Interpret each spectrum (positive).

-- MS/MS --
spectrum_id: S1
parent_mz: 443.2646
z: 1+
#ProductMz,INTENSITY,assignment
55.055,230,C4H7+
59.050,1000,C3H7O+
81.070,283,C6H9+
83.049,219,C5H7O+
83.086,419,C6H11+
93.070,211,C7H9+
95.086,260,C7H11+
99.044,196,C5H7O2+
107.086,361,C8H11+
109.065,195,C7H9O+
111.081,214,C7H11O+
119.086,223,C9H11+
121.101,276,C9H13+
123.080,200,C8H11O+
125.096,355,C8H13O+
145.101,210,C11H13+
149.096,208,C10H13O+
163.112,208,C11H15O+
Annotation: The ion is C23H39O8+. Retention 4.5 min.

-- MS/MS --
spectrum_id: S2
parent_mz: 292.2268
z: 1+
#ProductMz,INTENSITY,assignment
81.070,161,C6H9+
93.070,218,C7H9+
95.086,228,C7H11+
99.044,144,C5H7O2+
105.070,130,C8H9+
107.086,199,C8H11+
109.101,149,C8H13+
119.086,144,C9H11+
123.080,129,C8H11O+
133.101,132,C10H13+
147.117,137,C11H15+
149.097,157,C10H13O+
150.128,697,C10H16N+
151.111,122,C10H15O+
163.112,132,C11H15O+
274.182,121,
275.200,136,C18H27O2+ (NH3 lost)
292.227,1000,C18H30NO2+ precursor
Annotation: The ion is C18H30NO2+. Retention 4.5 min.

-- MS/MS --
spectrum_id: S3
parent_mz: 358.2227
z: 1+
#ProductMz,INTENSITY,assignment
67.055,111,C5H7+
95.086,119,C7H11+
107.086,85,C8H11+
109.101,280,C8H13+
119.086,90,C9H11+
124.112,96,C8H14N+
133.101,119,C10H13+
137.096,114,C9H13O+
140.107,802,C8H14NO+
142.123,87,C8H16NO+
154.123,587,C9H16NO+
168.102,393,C9H14NO2+
172.133,742,C9H18NO2+
284.222,96,C16H30NO3+ (C2H2O3 lost)
304.192,129,C18H26NO3+ (3 H2O lost)
322.203,106,
340.212,190,C18H30NO5+ (H2O lost)
358.223,1000,C18H32NO6+ precursor
Annotation: Formula only (level 4): C18H31NO6, [M+H]+. Retention 4.6 min.

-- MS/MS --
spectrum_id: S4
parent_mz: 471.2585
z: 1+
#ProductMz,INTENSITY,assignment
67.055,328,C5H7+
81.070,237,C6H9+
83.086,293,C6H11+
93.070,320,C7H9+
97.101,737,C7H13+
107.085,395,C8H11+
109.101,334,C8H13+
111.044,556,C6H7O2+
121.101,289,C9H13+
125.096,950,C8H13O+
135.116,259,C10H15+
153.127,407,C10H17O+
163.112,639,C11H15O+
181.123,750,C11H17O2+
189.112,464,C9H17O4+
191.107,607,C12H15O2+
227.128,1000,C12H19O4+
471.257,377,C24H39O9+ precursor
Annotation: Ion formula probably C24H39O9+. Retention 4.7 min.

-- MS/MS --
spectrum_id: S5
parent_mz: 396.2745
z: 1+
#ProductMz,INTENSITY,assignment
81.070,193,C6H9+
93.070,192,C7H9+
95.086,199,C7H11+
99.044,351,C5H7O2+
107.086,264,C8H11+
109.065,430,C7H9O+
109.101,528,C8H13+
123.080,267,C8H11O+
124.076,209,C7H10NO+
125.096,534,C8H13O+
133.101,216,C10H13+
143.071,204,C7H11O3+
154.123,319,C9H16NO+
172.134,1000,C9H18NO2+
206.118,484,C12H16NO2+
224.128,962,C12H18NO3+
314.196,404,C16H28NO5+ (C6H10 lost)
378.267,281,
Annotation: C22H38NO5+; most likely C22H37NO5 as [M+H]+. No structure assigned. Retention 4.7 min.

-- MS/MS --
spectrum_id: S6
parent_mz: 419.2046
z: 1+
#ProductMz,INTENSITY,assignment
81.070,62,C6H9+
93.070,66,C7H9+
95.086,62,C7H11+
99.044,28,C5H7O2+
105.070,25,C8H9+
107.085,51,C8H11+
109.065,30,C7H9O+
109.101,54,C8H13+
111.081,28,C7H11O+
121.101,59,C9H13+
123.081,57,C8H11O+
125.096,70,C8H13O+
133.101,65,C10H13+
135.081,26,C9H11O+
173.132,24,C13H17+
189.128,29,C13H17O+
297.167,25,C14H26NaO5+
419.203,1000,C21H32NaO7+ precursor
Annotation: Ion formula probably C21H32NaO7+. Retention 4.7 min.

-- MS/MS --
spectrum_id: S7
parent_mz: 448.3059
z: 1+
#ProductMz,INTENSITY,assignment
258.185,126,C17H24NO+
276.196,1000,C17H26NO2+
277.199,100,
290.211,48,C18H28NO2+
448.312,49,
Annotation: The ion is C26H42NO5+. Retention 4.7 min.

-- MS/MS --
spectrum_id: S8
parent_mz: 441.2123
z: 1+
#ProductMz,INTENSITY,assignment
67.055,129,C5H7+
79.054,201,C6H7+
81.070,206,C6H9+
91.054,134,C7H7+
93.070,186,C7H9+
95.049,666,C6H7O+
105.070,157,C8H9+
107.086,139,C8H11+
117.070,1000,C9H9+
119.086,132,C9H11+
121.065,193,C8H9O+
129.070,175,C10H9+
131.086,239,C10H11+
143.086,864,C11H11+
155.086,151,C12H11+
159.117,222,C12H15+
183.117,237,C14H15+
201.128,525,C14H17O+
Annotation: C22H33O9+; most likely C22H32O9 as [M+H]+. No structure assigned. Retention 4.8 min.

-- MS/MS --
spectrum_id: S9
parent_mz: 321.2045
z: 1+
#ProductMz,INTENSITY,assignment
67.054,51,C5H7+
69.070,55,C5H9+
71.050,57,C4H7O+
71.086,102,C5H11+
81.070,137,C6H9+
93.070,96,C7H9+
95.086,130,C7H11+
99.081,62,C6H11O+
105.034,115,C7H5O+
105.070,58,C8H9+
107.086,117,C8H11+
125.097,56,C8H13O+
131.086,60,C10H11+
135.080,52,C9H11O+
195.102,51,C11H15O3+
303.161,60,
303.195,95,C19H27O3+ (H2O lost)
321.204,1000,C19H29O4+ precursor
Annotation: Level 4: C19H29O4+. Retention 4.9 min.

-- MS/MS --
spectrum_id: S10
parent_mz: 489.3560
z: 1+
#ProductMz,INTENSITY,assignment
71.050,313,C4H7O+
81.070,673,C6H9+
93.070,498,C7H9+
95.086,737,C7H11+
107.086,1000,C8H11+
109.101,732,C8H13+
121.101,520,C9H13+
125.096,988,C8H13O+
127.112,863,C8H15O+
133.101,574,C10H13+
137.096,312,C9H13O+
147.116,545,C11H15+
149.060,539,C9H9O2+
149.096,738,C10H13O+
155.107,523,C9H15O2+
163.112,811,C11H15O+
193.159,662,C13H21O+
221.154,614,C14H21O2+
Annotation: The ion is C30H49O5+. Retention 4.9 min.

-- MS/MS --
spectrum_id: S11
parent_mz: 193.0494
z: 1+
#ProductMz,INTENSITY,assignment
93.070,37,
95.049,29,
95.086,31,
105.034,26,
105.070,62,C8H9+ (C2O4 lost)
107.086,40,
119.086,37,
133.065,36,
133.102,72,
135.044,68,C8H7O2+ (C2H2O2 lost)
147.117,36,
149.023,1000,C8H5O3+ (C2H4O lost)
149.060,26,
150.027,40,
161.060,31,
175.112,35,
175.148,35,
193.050,954,C10H9O4+ precursor
Annotation: The ion is C10H9O4+. Retention 4.9 min.
Structure candidates, most likely first: 4-[(2-hydroxyethoxy)carbonyl]benzoic acid, O=C(O)c1ccc(C(=O)OCCO)cc1 as [M+H-H2O]+ 0.14 | 3,4-dihydro-2,5-benzodioxocine-1,6-dione, O=C1OCCOC(=O)c2ccccc21 as [M+H]+ 0.09 | 3,6-dioxabicyclo[6.3.1]dodeca-1(12),8,10-triene-2,7-dione, O=C1OCCOC(=O)c2cccc1c2 as [M+H]+ 0.07 | 3,6-dioxabicyclo[6.2.2]dodeca-1(10),8,11-triene-2,7-dione, O=C1OCCOC(=O)c2ccc1cc2 as [M+H]+ 0.05 | other 0.65

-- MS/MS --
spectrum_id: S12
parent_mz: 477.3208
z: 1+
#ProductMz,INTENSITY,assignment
71.050,268,C4H7O+
81.070,355,C6H9+
85.065,274,C5H9O+
93.070,289,C7H9+
95.049,344,C6H7O+
95.086,267,C7H11+
99.044,319,C5H7O2+
107.085,615,C8H11+
109.065,280,C7H9O+
119.086,385,C9H11+
121.101,347,C9H13+
123.081,283,C8H11O+
125.096,1000,C8H13O+
127.112,296,C8H15O+
133.101,259,C10H13+
135.081,294,C9H11O+
289.142,333,
305.223,471,
Annotation: The ion is C28H45O6+. Retention 4.9 min.

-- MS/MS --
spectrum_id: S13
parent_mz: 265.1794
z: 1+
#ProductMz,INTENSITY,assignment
67.055,183,C5H7+
69.070,158,C5H9+
71.086,250,C5H11+
79.055,185,C6H7+
81.070,253,C6H9+
93.070,244,C7H9+
95.049,150,C6H7O+
95.086,298,C7H11+
97.065,311,C6H9O+
99.081,257,C6H11O+
107.086,167,C8H11+
109.101,163,C8H13+
121.101,199,C9H13+
145.101,125,C11H13+
149.096,143,C10H13O+
237.185,148,
247.169,168,C16H23O2+ (H2O lost)
265.180,1000,C16H25O3+ precursor
Annotation: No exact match. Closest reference: FA 18:3;O ([M+H]+ 295.2268), shifted by -30.0470 (-C2H6). Ion C16H25O3+, neutral C16H24O3. The scaffold is a hypothesis. Retention 5.0 min.

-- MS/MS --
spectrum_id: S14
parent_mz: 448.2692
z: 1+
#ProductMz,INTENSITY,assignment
93.070,28,C7H9+
95.086,39,C7H11+
108.045,169,C6H6NO+
109.065,16,C7H9O+
109.101,16,C8H13+
125.047,54,C6H7NO2+•
125.096,28,C8H13O+
127.112,21,C8H15O+
140.071,61,C7H10NO2+
145.102,25,C11H13+
168.066,369,C8H10NO3+
169.074,79,C8H11NO3+•
276.196,35,C17H26NO2+
402.265,27,C24H36NO4+ (CH2O2 lost)
420.276,30,C24H38NO5+ (CO lost)
430.259,234,C25H36NO5+ (H2O lost)
431.262,26,
448.270,1000,C25H38NO6+ precursor
Annotation: Formula only (level 4): C25H37NO6, [M+H]+. Retention 5.0 min.

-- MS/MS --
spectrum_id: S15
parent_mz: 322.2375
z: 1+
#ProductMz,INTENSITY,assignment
57.070,155,C4H9+
62.061,883,C2H8NO+
81.070,128,C6H9+
93.070,57,C7H9+
95.086,137,C7H11+
99.081,107,C6H11O+
109.065,103,C7H9O+
119.085,57,C9H11+
125.096,102,C8H13O+
149.060,97,C9H9O2+
153.091,122,C9H13O2+
163.112,275,C11H15O+
165.089,161,
173.133,115,C13H17+
210.113,718,C11H16NO3+
234.186,171,C15H24NO+ (C4H8O2 lost)
266.175,1000,C15H24NO3+ (C4H8 lost)
304.194,125,
Annotation: C19H32NO3+; most likely C19H31NO3 as [M+H]+. No structure assigned. Retention 5.1 min.
Structure candidates for C19H31NO3 [M+H]+, most likely first: CC(C)(C)c1cc(CCC(=O)NCCO)cc(C(C)(C)C)c1O 0.40 | CC(C)(C)c1cc(CCC(=O)OCCN)cc(C(C)(C)C)c1O (in silico) 0.05 | other 0.55

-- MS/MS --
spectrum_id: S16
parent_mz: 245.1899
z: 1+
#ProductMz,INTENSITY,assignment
55.055,118,C4H7+
67.055,137,C5H7+
81.070,121,C6H9+
83.086,100,C6H11+
95.086,130,C7H11+
97.101,366,C7H13+
107.086,149,C8H11+
119.086,99,C9H11+
121.102,127,C9H13+
125.096,324,C8H13O+
133.101,160,C10H13+
145.101,118,C11H13+
147.117,176,C11H15+ (C6H10O lost)
159.117,101,C12H15+ (C5H10O lost)
185.132,104,C14H17+ (C3H8O lost)
189.113,198,
227.180,260,C17H23+ (H2O lost)
245.190,1000,C17H25O+ precursor
Annotation: The ion is C17H25O+. Retention 5.1 min.

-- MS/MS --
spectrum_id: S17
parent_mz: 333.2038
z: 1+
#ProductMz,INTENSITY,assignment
55.055,15,C4H7+
69.070,16,C5H9+
81.070,40,C6H9+
93.070,66,C7H9+
95.049,17,C6H7O+
95.086,39,C7H11+
105.034,21,C7H5O+
107.086,22,C8H11+
109.101,17,C8H13+
111.080,25,C7H11O+
121.101,17,C9H13+
123.082,15,
133.101,18,C10H13+
145.101,17,C11H13+
163.112,22,C11H15O+
223.094,24,C10H16NaO4+
315.196,17,
333.204,1000,C18H30NaO4+ precursor
Annotation: The ion is C18H30NaO4+. This ion alone may not settle the call. Retention 5.2 min.

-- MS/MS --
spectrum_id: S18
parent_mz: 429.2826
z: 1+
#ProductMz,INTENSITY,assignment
55.055,34,C4H7+
67.055,31,C5H7+
69.070,32,C5H9+
81.070,69,C6H9+
83.086,35,C6H11+
95.085,73,C7H11+
97.101,95,C7H13+
107.086,78,C8H11+
109.101,65,C8H13+
121.101,38,C9H13+
123.080,35,C8H11O+
125.096,246,C8H13O+
133.065,32,C9H9O+
143.107,39,C8H15O2+
189.112,73,C9H17O4+
387.237,36,C20H35O7+ (C3H6 lost)
411.277,29,
429.283,1000,C23H41O7+ precursor
Annotation: Formula C23H40O7 ([M+H]+), rings plus double bonds: 4. No structure assigned. Retention 5.3 min.

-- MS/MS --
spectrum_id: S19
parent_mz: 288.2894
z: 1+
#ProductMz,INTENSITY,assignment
57.070,57,C4H9+
70.065,56,
71.086,82,C5H11+
81.070,41,C6H9+
88.076,181,
93.070,22,C7H9+
106.086,339,
107.085,24,C8H11+
109.101,20,C8H13+
121.101,25,C9H13+
133.101,22,
135.080,46,
145.101,19,
149.097,21,
159.117,45,
173.096,21,
189.128,23,
288.290,1000,C17H38NO2+ precursor
Annotation: The ion is C17H38NO2+. Retention 5.3 min.

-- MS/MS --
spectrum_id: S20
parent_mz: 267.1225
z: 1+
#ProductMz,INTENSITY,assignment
55.055,34,C4H7+
67.055,23,
71.050,138,C4H7O+
71.086,24,
81.070,27,
83.049,193,C5H7O+
95.085,22,
101.060,87,C5H9O2+
107.049,1000,C7H7O+
108.053,31,
121.065,28,C8H9O+
149.060,27,C9H9O2+
151.112,34,
159.081,56,
161.081,33,
249.185,22,
267.123,388,C14H19O5+ precursor
Annotation: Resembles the [M+H-H2O]+ spectrum of Phomopsolid B (CC=C(C)C(=O)OC1C=CC(=O)OC1C=CC(O)C(C)O, m/z 279.1227); the precursor differs by -C. That gives C14H19O5+. The scaffold is a hypothesis. Retention 5.3 min.

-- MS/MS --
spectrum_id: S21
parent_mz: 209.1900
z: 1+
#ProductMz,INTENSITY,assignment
57.070,143,C4H9+
69.070,94,C5H9+
81.070,72,C6H9+
83.086,161,C6H11+
85.101,245,C6H13+
93.070,83,C7H9+
95.086,193,C7H11+
107.086,171,C8H11+
109.101,146,C8H13+
111.080,82,C7H11O+ (C7H14 lost)
121.101,130,C9H13+ (C5H12O lost)
123.081,107,C8H11O+ (C6H14 lost)
125.096,191,C8H13O+ (C6H12 lost)
135.117,289,C10H15+ (C4H10O lost)
151.112,99,C10H15O+ (C4H10 lost)
153.128,169,C10H17O+ (C4H8 lost)
167.143,98,C11H19O+ (C3H6 lost)
209.190,1000,C14H25O+ precursor
Annotation: The ion is C14H25O+. Retention 5.3 min.

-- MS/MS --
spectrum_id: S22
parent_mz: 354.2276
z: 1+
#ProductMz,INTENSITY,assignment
56.050,88,C3H6N+
67.055,102,C5H7+
71.086,300,C5H11+
81.070,99,C6H9+
93.070,97,C7H9+
95.086,149,C7H11+
99.080,200,C6H11O+
107.086,87,C8H11+
109.102,172,C8H13+
119.086,107,C9H11+
137.096,271,C9H13O+
192.139,158,C12H18NO+
210.149,116,C12H20NO2+
220.134,256,C13H18NO2+
238.145,134,C13H20NO3+
318.208,129,
336.219,86,
354.229,1000,C19H32NO5+ precursor
Annotation: Ion formula probably C19H32NO5+. Retention 5.4 min.

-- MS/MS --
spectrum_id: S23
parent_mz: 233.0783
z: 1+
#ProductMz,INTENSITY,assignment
67.055,105,C5H7+
69.070,64,C5H9+
79.054,34,C6H7+
81.070,118,C6H9+
93.070,109,C7H9+
95.086,111,C7H11+
105.070,57,C8H9+
107.085,117,C8H11+
109.101,34,C8H13+
119.086,35,C9H11+
121.101,303,C9H13+
135.117,170,
147.117,38,
149.132,99,
159.117,61,
175.112,62,
215.180,58,
233.079,1000,C11H14NaO4+ precursor
Annotation: C11H14NaO4+; most likely C11H14O4 as [M+Na]+. No structure assigned. Retention 5.4 min.

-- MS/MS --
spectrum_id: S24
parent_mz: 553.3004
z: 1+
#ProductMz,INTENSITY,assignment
55.055,174,C4H7+
67.055,113,C5H7+
81.070,105,C6H9+
83.086,333,C6H11+
89.060,113,C4H9O2+
93.070,106,C7H9+
97.101,316,C7H13+
107.086,157,C8H11+
111.081,127,C7H11O+
125.096,486,C8H13O+
139.075,614,C8H11O2+
153.091,1000,C9H13O2+
175.098,160,C8H15O4+
189.112,318,C9H17O4+
213.112,149,C11H17O4+
227.128,294,C12H19O4+
365.197,216,C20H29O6+
553.297,132,C29H45O10+ precursor
Annotation: Ion formula probably C29H45O10+. This ion alone may not settle the call. Retention 5.4 min.

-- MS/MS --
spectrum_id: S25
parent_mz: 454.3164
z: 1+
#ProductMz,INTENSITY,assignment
81.070,95,C6H9+
83.086,107,C6H11+
95.086,135,C7H11+
97.101,141,C7H13+
100.112,145,C6H14N+
107.086,123,C8H11+
109.101,130,C8H13+
121.101,95,C9H13+
125.096,117,C8H13O+
126.128,400,C8H16N+
154.123,94,C9H16NO+
184.133,91,C10H18NO2+
198.149,105,C11H20NO2+
266.211,121,C16H28NO2+
280.227,91,C17H30NO2+
282.207,120,C16H28NO3+
436.308,104,
454.317,1000,C25H44NO6+ precursor
Annotation: Ion formula probably C25H44NO6+. Retention 5.6 min.

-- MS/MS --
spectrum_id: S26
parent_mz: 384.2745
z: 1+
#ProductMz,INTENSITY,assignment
57.070,90,C4H9+
69.070,232,C5H9+
81.070,150,C6H9+
83.086,90,C6H11+
95.086,451,C7H11+
97.101,92,C7H13+
107.086,141,C8H11+
109.101,378,C8H13+
137.096,341,C9H13O+
154.123,419,C9H16NO+
163.112,85,C11H15O+
168.175,127,C11H22N+
172.133,962,C9H18NO2+
212.165,250,C12H22NO2+
340.286,100,C20H38NO3+ (CO2 lost)
343.131,81,
348.254,89,C21H34NO3+ (2 H2O lost)
384.275,1000,C21H38NO5+ precursor
Annotation: The ion is C21H38NO5+. Retention 5.8 min.

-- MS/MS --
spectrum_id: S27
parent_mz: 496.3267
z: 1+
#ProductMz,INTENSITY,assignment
71.085,74,C5H11+
81.070,91,C6H9+
89.060,76,
95.086,271,C7H11+
105.070,286,C8H9+
109.101,93,C8H13+
123.080,686,C8H11O+
138.128,94,C9H16N+
151.075,444,C9H11O2+
164.107,478,C10H14NO+
172.134,81,C9H18NO2+
176.144,77,C12H18N+
184.073,131,C9H12O4+•
288.196,602,C18H26NO2+
306.206,1000,C18H28NO3+
324.217,334,C18H30NO4+
478.319,114,
496.328,86,C27H46NO7+ precursor
Annotation: Ion formula probably C27H46NO7+. Retention 6.2 min.

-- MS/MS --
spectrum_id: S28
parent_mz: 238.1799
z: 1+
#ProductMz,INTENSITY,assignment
55.055,60,C4H7+
67.054,105,C5H7+
69.070,151,C5H9+
81.070,91,C6H9+
83.086,126,C6H11+
95.085,82,C7H11+
97.065,128,C6H9O+
97.101,75,C7H13+
107.085,61,C8H11+
109.101,77,C8H13+
122.096,120,C8H12N+
125.060,64,C7H9O2+
135.117,67,C10H15+
136.112,94,C9H14N+
168.102,71,C9H14NO2+ (C5H10 lost)
192.175,761,C13H22N+ (CH2O2 lost)
219.211,110,
238.180,1000,C14H24NO2+ precursor
Annotation: C14H24NO2+; most likely C14H23NO2 as [M+H]+. No structure assigned. Retention 6.3 min.

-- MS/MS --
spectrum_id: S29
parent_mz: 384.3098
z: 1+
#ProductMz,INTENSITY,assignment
69.070,32,
71.086,50,C5H11+
81.070,33,
95.085,48,C7H11+
100.112,132,C6H14N+
109.101,37,
114.128,41,C7H16N+
154.123,32,
212.201,92,C13H26NO+
238.217,45,C15H28NO+
254.212,53,C15H28NO2+
256.227,301,C15H30NO2+
266.210,186,
284.222,1000,C16H30NO3+
285.224,90,
345.251,32,
366.301,38,
384.312,541,C22H42NO4+ precursor
Annotation: The ion is C22H42NO4+. Retention 6.4 min.

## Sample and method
Acquired on: Q Exactive
Run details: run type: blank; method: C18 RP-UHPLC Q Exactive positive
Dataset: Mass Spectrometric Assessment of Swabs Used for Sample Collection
